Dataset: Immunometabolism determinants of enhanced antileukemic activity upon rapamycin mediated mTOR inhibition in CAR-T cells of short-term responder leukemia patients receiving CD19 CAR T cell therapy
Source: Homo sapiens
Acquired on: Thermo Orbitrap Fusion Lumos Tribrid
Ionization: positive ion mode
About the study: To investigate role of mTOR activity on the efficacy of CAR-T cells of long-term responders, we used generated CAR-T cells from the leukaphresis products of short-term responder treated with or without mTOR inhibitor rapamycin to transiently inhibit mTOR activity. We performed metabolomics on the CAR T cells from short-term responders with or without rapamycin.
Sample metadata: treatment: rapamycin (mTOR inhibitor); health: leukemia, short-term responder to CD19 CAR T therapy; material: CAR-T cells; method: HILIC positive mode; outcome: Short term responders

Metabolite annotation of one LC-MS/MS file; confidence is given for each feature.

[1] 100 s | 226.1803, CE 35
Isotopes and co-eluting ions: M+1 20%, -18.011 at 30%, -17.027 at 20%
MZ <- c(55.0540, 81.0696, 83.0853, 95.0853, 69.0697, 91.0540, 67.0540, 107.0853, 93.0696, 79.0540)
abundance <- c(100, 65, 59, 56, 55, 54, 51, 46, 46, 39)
Composition C13H24NO2+; not identified further.
Fragment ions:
- 55.0540: C4H7+ (loss of C9H17NO2)
- 67.0540: C5H7+ (loss of C8H17NO2)
- 69.0697: C5H9+ (loss of C8H15NO2)
- 79.0540: C6H7+ (loss of C7H17NO2)
- 81.0696: C6H9+ (loss of C7H15NO2)
- 83.0853: C6H11+ (loss of C7H13NO2)
- 91.0540: C7H7+ (loss of C6H17NO2)
- 93.0696: C7H9+ (loss of C6H15NO2)
- 95.0853: C7H11+ (loss of C6H13NO2)
- 107.0853: C8H11+ (loss of C5H13NO2)

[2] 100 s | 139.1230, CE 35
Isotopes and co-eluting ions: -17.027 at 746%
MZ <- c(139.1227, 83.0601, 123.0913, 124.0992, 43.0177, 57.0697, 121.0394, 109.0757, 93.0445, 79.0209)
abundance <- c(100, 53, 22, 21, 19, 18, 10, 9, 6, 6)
Composition C8H15N2+; not identified further.
Fragment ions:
- 57.0697: C4H9+ (loss of C4H6N2)
- 83.0601: C4H7N2+ (loss of C4H8)
- 109.0757: C6H9N2+ (loss of C2H6)
- 123.0913: C7H11N2+ (loss of CH4)
- 139.1227: C8H15N2+ (precursor)
Chance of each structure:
- 5-tert-butyl-2-methyl-1H-imidazole, Cc1ncc(C(C)(C)C)[nH]1 as [M+H]+, p=0.05
- C4mim, CCCCn1cc[n+](C)c1 as [M]+, p=0.04
- 2-tert-butyl-1,4-dihydropyrazine, CC(C)(C)C1=CNC=CN1 as [M+H]+, p=0.03
- none of these, p=0.88

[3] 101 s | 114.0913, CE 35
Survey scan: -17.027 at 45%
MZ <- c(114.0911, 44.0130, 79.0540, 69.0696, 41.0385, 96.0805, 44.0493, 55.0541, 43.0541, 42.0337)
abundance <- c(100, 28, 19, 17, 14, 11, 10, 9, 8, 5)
Composition C6H12NO+; not identified further. Class: Lactams.
Fragment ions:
- 41.0385: C3H5+ (loss of C3H7NO)
- 42.0337: C2H4N+ (loss of C4H8O)
- 43.0541: C3H7+ (loss of C3H5NO)
- 44.0130: CH2NO+ (loss of C5H10)
- 44.0493: C2H6N+ (loss of C4H6O)
- 55.0541: C4H7+ (loss of C2H5NO)
- 69.0696: C5H9+ (loss of CH3NO)
- 79.0540: C6H7+ (loss of H2O + NH3)
- 96.0805: C6H10N+ (loss of H2O)
- 114.0911: C6H12NO+ (precursor)

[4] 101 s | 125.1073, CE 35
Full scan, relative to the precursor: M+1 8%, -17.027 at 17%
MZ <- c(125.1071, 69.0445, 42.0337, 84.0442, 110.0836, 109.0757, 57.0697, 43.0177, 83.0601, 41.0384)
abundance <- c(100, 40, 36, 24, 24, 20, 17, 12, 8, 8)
Composition C7H13N2+; not identified further.
Fragment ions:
- 41.0384: C3H5+ (loss of C4H8N2)
- 42.0337: C2H4N+ (loss of C5H9N)
- 57.0697: C4H9+ (loss of C3H4N2)
- 69.0445: C3H5N2+ (loss of C4H8)
- 83.0601: C4H7N2+ (loss of C3H6)
- 109.0757: C6H9N2+ (loss of CH4)
- 125.1071: C7H13N2+ (precursor)

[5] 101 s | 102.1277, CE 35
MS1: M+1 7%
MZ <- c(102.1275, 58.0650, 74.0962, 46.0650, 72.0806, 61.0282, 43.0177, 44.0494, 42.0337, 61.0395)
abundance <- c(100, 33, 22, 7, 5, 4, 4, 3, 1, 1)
Composition C6H16N+; not identified further. Class: Organonitrogen compounds.
Fragment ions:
- 44.0494: C2H6N+ (loss of C4H10)
- 46.0650: C2H8N+ (loss of C4H8)
- 58.0650: C3H8N+ (loss of C3H8)
- 72.0806: C4H10N+ (loss of C2H6)
- 74.0962: C4H12N+ (loss of C2H4)
- 102.1275: C6H16N+ (precursor)

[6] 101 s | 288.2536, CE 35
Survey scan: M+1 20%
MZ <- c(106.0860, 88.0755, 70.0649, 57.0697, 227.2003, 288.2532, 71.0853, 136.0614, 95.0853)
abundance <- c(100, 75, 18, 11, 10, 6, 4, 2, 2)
Putatively Lauryl diethanolamide (C16H33NO3, [M+H]+): CCCCCCCCCCCC(=O)N(CCO)CCO Chain isomers are possible. Class: Lipids and lipid-like molecules > Fatty Acyls.
Fragment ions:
- 57.0697: C4H9+
- 70.0649: C4H8N+
- 71.0853: C5H11+
- 88.0755: C4H10NO+
- 95.0853: C7H11+ (loss of C9H23NO3)
- 106.0860: C4H12NO2+ (loss of C12H22O)
- 227.2003: C14H27O2+ (loss of C2H7NO)
- 288.2532: C16H34NO3+ (precursor)

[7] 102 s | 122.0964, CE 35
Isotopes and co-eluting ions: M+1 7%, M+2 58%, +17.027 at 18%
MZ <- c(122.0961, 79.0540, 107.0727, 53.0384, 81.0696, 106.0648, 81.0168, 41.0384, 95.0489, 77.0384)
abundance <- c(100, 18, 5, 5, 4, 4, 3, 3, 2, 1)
Likely formula C8H11N ([M+H]+, ion C8H12N+). Class: Pyridines and derivatives.
Fragment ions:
- 41.0384: C3H5+ (loss of C5H7N)
- 53.0384: C4H5+ (loss of C4H7N)
- 77.0384: C6H5+ (loss of C2H7N)
- 79.0540: C6H7+ (loss of C2H5N)
- 81.0696: C6H9+ (loss of C2H3N)
- 106.0648: C7H8N+ (loss of CH4)
- 107.0727: C7H9N+•
- 122.0961: C8H12N+ (precursor)
Chance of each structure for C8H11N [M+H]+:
- 2,4,6-Trimethylpyridine, Cc1cc(C)nc(C)c1, p=0.47
- 2,3,6-trimethylpyridine, Cc1ccc(C)c(C)n1, p=0.15
- none of these, p=0.38

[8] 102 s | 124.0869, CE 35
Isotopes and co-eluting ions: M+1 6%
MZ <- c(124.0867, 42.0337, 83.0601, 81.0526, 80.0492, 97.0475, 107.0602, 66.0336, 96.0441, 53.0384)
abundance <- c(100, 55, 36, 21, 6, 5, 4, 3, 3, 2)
Composition C6H10N3+; not identified further.
Fragment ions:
- 42.0337: C2H4N+ (loss of C4H6N2)
- 66.0336: C4H4N+ (loss of C2H6N2)
- 80.0492: C5H6N+ (loss of CH4N2)
- 83.0601: C4H7N2+ (loss of C2H3N)
- 107.0602: C6H7N2+ (loss of NH3)
- 124.0867: C6H10N3+ (precursor)
